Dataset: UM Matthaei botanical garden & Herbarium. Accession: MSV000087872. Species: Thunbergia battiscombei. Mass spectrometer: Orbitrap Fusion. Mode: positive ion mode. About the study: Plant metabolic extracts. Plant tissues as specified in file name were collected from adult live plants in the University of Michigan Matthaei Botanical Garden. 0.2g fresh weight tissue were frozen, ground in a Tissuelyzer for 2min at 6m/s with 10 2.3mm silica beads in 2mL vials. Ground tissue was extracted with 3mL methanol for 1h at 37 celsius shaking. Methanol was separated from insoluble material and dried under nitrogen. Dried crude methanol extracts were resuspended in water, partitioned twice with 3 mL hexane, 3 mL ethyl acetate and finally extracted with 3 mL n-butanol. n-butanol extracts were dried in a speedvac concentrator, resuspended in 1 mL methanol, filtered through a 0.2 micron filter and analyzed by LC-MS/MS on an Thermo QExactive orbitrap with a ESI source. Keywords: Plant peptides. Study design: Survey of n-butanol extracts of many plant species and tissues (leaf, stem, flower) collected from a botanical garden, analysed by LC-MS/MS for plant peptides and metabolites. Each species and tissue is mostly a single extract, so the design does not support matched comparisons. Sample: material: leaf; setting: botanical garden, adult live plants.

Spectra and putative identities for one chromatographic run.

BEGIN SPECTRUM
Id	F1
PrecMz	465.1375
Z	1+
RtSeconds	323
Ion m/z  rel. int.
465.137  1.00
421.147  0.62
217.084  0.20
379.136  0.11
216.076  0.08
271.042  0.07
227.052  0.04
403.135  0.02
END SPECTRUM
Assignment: Ion C20H26NaO11+, likely [M+Na]+ of C20H26O11; structure open. Estimated probability 0.97.
Structure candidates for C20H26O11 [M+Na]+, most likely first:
- CC=Cc1cc(OC)c(OC2OC(COC(=O)CC(=O)O)C(O)C(O)C2O)c(OC)c1 (in silico) 0.18
- something else 0.82
Fragment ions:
- 216.076 C11H13NaO3+•
- 217.084 C11H14NaO3+
- 227.052 C8H12NaO6+
- 271.042 C9H12NaO8+
- 379.136 C17H24NaO8+ (C3H2O3 lost)
- 421.147 C19H26NaO9+ (CO2 lost)
- 465.137 C20H26NaO11+ precursor

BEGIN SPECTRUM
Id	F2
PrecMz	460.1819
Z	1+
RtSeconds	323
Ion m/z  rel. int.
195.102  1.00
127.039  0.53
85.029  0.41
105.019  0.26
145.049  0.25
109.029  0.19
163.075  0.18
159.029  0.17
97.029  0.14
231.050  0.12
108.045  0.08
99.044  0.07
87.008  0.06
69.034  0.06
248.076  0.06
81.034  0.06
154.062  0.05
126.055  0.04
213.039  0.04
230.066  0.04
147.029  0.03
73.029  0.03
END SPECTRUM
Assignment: Ion C20H30NO11+, likely [M+NH4]+ of C20H26O11; structure open. Estimated probability 1.00.
Structure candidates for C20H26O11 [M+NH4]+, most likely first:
- C=CCc1cc(OC)c(OC2OC(COC(=O)CC(=O)O)C(O)C(O)C2O)c(OC)c1 (in silico) 0.11
- something else 0.89
Fragment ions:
- 69.034 C4H5O+
- 81.034 C5H5O+
- 85.029 C4H5O2+
- 87.008 C3H3O3+
- 97.029 C5H5O2+
- 99.044 C5H7O2+
- 105.019 C3H5O4+
- 109.029 C6H5O2+
- 127.039 C6H7O3+
- 145.049 C6H9O4+
- 159.029 C6H7O5+
- 163.075 C10H11O2+
- 195.102 C11H15O3+
- 231.050 C9H11O7+
- 248.076 C9H14NO7+

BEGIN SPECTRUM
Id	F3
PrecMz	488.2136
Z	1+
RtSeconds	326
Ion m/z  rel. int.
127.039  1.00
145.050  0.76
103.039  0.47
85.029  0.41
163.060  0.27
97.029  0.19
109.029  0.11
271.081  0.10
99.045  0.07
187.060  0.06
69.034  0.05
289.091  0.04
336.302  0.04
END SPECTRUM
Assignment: Level 3: related to the [M+NH4]+ ion of 2-(hydroxymethyl)-6-[[3,4,5-trihydroxy-6-(4-prop-2-enylphenoxy)oxan-2-yl]methoxy]oxane-3,4,5-triol, C=CCc1ccc(OC2OC(COC3OC(CO)C(O)C(O)C3O)C(O)C(O)C2O)cc1, with +C (+12.0000 Da). Formula C22H30O11, [M+NH4]+. The formula is firmer than the structure.
Fragment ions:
- 69.034 C4H5O+
- 85.029 C4H5O2+
- 97.029 C5H5O2+
- 99.045 C5H7O2+
- 103.039 C4H7O3+
- 109.029 C6H5O2+
- 127.039 C6H7O3+
- 145.050 C6H9O4+
- 163.060 C6H11O5+
- 271.081 C12H15O7+
- 289.091 C12H17O8+

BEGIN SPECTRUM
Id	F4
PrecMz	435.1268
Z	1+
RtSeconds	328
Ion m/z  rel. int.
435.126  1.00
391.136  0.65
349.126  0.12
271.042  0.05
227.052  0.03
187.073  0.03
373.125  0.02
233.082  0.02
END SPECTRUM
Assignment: Ion C19H24NaO10+, likely [M+Na]+ of C19H24O10; structure open. Estimated probability 0.98.
Structure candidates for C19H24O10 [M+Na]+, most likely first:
- C=CCc1ccc(OC2OC(COC(=O)CC(=O)O)C(O)C(O)C2O)c(OC)c1 0.45
- something else 0.55
Fragment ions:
- 187.073 C10H12NaO2+
- 227.052 C8H12NaO6+
- 271.042 C9H12NaO8+
- 349.126 C16H22NaO7+ (C3H2O3 lost)
- 391.136 C18H24NaO8+ (CO2 lost)
- 435.126 C19H24NaO10+ precursor

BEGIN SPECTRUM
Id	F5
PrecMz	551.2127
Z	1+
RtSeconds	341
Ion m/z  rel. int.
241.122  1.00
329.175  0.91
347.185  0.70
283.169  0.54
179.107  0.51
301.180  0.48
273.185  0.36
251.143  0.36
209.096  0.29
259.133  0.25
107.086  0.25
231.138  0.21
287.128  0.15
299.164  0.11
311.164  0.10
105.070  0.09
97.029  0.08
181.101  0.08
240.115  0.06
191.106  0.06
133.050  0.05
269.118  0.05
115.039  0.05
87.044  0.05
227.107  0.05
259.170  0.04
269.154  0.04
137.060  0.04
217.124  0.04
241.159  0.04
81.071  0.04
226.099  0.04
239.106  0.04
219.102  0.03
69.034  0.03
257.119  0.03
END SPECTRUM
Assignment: Best ion formula, uncertain: C27H35O12+. Estimated probability 0.53.
Fragment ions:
- 87.044 C4H7O2+
- 97.029 C5H5O2+
- 105.070 C8H9+
- 107.086 C8H11+
- 115.039 C5H7O3+
- 133.050 C5H9O4+
- 179.107 C11H15O2+
- 181.101 C14H13+
- 191.106 C12H15O2+
- 209.096 C15H13O+
- 227.107 C15H15O2+
- 231.138 C15H19O2+
- 241.122 C16H17O2+
- 251.143 C18H19O+
- 259.133 C16H19O3+
- 259.170 C17H23O2+
- 269.118 C17H17O3+
- 269.154 C18H21O2+
- 273.185 C18H25O2+
- 283.169 C19H23O2+
- 287.128 C17H19O4+
- 299.164 C19H23O3+
- 301.180 C19H25O3+
- 311.164 C20H23O3+
- 329.175 C20H25O4+
- 347.185 C20H27O5+

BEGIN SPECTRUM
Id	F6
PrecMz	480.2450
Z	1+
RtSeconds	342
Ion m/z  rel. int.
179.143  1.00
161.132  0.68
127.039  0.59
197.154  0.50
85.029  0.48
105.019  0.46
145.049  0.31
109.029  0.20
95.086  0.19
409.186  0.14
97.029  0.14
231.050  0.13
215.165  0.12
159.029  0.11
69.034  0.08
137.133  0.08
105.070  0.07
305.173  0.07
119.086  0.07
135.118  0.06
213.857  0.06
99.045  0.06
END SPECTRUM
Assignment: Ion C21H38NO11+, likely [M+NH4]+ of C21H34O11; structure open. Estimated probability 0.99.
Fragment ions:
- 69.034 C4H5O+
- 85.029 C4H5O2+
- 95.086 C7H11+
- 97.029 C5H5O2+
- 99.045 C5H7O2+
- 105.019 C3H5O4+
- 105.070 C8H9+
- 109.029 C6H5O2+
- 119.086 C9H11+
- 127.039 C6H7O3+
- 137.133 C10H17+
- 145.049 C6H9O4+
- 159.029 C6H7O5+
- 161.132 C12H17+
- 179.143 C12H19O+
- 197.154 C12H21O2+
- 215.165 C12H23O3+
- 231.050 C9H11O7+
- 409.186 C21H29O8+ (H9NO3 lost)

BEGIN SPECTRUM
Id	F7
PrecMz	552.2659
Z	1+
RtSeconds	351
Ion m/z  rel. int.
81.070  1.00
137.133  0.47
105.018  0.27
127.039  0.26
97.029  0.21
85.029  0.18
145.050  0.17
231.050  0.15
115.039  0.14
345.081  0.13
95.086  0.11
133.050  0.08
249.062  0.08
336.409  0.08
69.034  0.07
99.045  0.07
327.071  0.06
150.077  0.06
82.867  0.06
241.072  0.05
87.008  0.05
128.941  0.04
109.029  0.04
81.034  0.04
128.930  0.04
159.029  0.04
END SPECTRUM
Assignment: Ion C24H42NO13+, likely [M+NH4]+ of C24H38O13; structure open. Class: Fatty Acyls. Estimated probability 0.99.
Fragment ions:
- 69.034 C4H5O+
- 81.034 C5H5O+
- 81.070 C6H9+
- 85.029 C4H5O2+
- 87.008 C3H3O3+
- 95.086 C7H11+
- 97.029 C5H5O2+
- 99.045 C5H7O2+
- 105.018 C3H5O4+
- 109.029 C6H5O2+
- 115.039 C5H7O3+
- 127.039 C6H7O3+
- 133.050 C5H9O4+
- 137.133 C10H17+
- 145.050 C6H9O4+
- 150.077 C5H12NO4+
- 231.050 C9H11O7+

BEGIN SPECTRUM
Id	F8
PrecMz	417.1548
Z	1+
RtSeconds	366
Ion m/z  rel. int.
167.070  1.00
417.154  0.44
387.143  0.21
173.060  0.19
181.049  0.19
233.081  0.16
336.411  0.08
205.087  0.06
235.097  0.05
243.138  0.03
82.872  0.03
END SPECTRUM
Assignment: The ion is C22H25O8+. Class: Furanoid lignans. Estimated probability 0.99.
Structure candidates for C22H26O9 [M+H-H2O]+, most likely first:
- Ciwujiatone, COc1cc(C(=O)C2COC(c3cc(OC)c(O)c(OC)c3)C2CO)cc(OC)c1O 0.27
- something else 0.73
Fragment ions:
- 167.070 C9H11O3+
- 173.060 C11H9O2+
- 181.049 C9H9O4+
- 233.081 C13H13O4+
- 235.097 C13H15O4+
- 387.143 C21H23O7+ (CH2O lost)
- 417.154 C22H25O8+ precursor

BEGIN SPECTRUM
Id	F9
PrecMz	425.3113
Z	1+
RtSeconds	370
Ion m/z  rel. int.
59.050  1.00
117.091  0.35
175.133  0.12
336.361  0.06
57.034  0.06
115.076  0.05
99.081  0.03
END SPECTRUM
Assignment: Putatively PPG (7) (C21H44O8, [M+H]+): CC(O)COC(C)COC(C)COC(C)COC(C)COC(C)COC(C)CO. (Organic oxygen compounds / Organooxygen compounds).
Fragment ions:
- 57.034 C3H5O+
- 59.050 C3H7O+
- 99.081 C6H11O+
- 115.076 C6H11O2+
- 117.091 C6H13O2+
- 175.133 C9H19O3+

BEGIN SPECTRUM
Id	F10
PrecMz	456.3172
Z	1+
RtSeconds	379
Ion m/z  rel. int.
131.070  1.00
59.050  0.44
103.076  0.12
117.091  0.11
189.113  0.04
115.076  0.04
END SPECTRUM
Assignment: Ion C21H46NO9+, likely [M+NH4]+ of C21H42O9; structure open. Class: Organooxygen compounds. Estimated probability 0.99.
Structure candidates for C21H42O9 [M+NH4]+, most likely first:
- CC(O)COC(C)COC(C)COC(C)COC(C)COC(C)COC(C)C(=O)O (in silico) 0.15
- CC(O)COC(C)COC(C)COC(C)COC(C)COC(C)COCCC(=O)O 0.05
- something else 0.80
Fragment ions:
- 59.050 C3H7O+
- 103.076 C5H11O2+
- 115.076 C6H11O2+
- 117.091 C6H13O2+
- 131.070 C6H11O3+
- 189.113 C9H17O4+

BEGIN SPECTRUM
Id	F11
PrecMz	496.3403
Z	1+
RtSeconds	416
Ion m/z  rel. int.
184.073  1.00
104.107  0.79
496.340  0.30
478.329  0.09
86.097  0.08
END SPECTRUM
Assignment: Lipid: LPC 16:0 (C24H50NO7P, [M+H]+). The spectrum gives chain length, not branching or attachment site.
Fragment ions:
- 86.097 C5H12N+
- 104.107 C5H14NO+
- 184.073 C5H15NO4P+
- 478.329 C24H49NO6P+ (H2O lost)
- 496.340 C24H51NO7P+ precursor

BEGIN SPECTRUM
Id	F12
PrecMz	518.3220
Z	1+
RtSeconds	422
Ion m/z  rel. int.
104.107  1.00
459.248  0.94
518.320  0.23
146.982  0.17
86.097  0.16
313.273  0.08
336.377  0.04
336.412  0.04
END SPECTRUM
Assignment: LPC 16:0, C24H50NO7P, [M+Na]+ (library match). The spectrum gives chain length, not branching or attachment site. Belongs to lysophosphatidylcholine.
Fragment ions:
- 86.097 C5H12N+
- 104.107 C5H14NO+
- 146.982 C2H5NaO4P+
- 313.273 C19H37O3+
- 459.248 C21H41NaO7P+ (C3H9N lost)
- 518.320 C24H50NNaO7P+ precursor
